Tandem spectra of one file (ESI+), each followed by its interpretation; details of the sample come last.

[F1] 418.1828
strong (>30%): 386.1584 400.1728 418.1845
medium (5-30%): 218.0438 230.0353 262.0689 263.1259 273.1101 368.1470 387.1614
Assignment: C20H29NNaO7+; most likely C20H29NO7 as [M+Na]+. No structure assigned. Retention time: 11.4 min.
Peak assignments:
418.1845 C20H29NNaO7+ precursor
400.1728 C20H27NNaO6+ loss of H2O
386.1584 C19H25NNaO6+ loss of CH4O
273.1101 C14H18NaO4+
263.1259 C13H20NaO4+
262.0689 C11H13NNaO5+
218.0438 C9H9NNaO4+

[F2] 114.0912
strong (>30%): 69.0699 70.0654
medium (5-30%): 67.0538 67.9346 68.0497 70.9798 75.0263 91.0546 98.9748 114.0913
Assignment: Ion formula C6H12NO+; adduct and structure open. May be an in-source fragment. Retention time: 11.5 min.
Peak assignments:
114.0913 C6H12NO+ precursor
70.0654 C4H8N+ loss of C2H4O
69.0699 C5H9+ loss of CH3NO
68.0497 C4H6N+ loss of C2H6O
67.0538 C5H7+ loss of CH5NO

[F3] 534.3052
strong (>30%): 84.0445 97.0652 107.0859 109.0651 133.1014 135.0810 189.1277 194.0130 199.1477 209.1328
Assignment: Tentative composition C29H44NO8+. Retention time: 11.5 min.
Peak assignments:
209.1328 C16H17+
199.1477 C15H19+
189.1277 C13H17O+
135.0810 C9H11O+
133.1014 C10H13+
109.0651 C7H9O+
107.0859 C8H11+
97.0652 C6H9O+
84.0445 C4H6NO+

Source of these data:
Organism: Streptomyces
Acquired on: maXis
Preparation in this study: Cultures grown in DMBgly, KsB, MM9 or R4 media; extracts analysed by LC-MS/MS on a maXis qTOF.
Sample metadata: strain: DH12; medium: R4
Study: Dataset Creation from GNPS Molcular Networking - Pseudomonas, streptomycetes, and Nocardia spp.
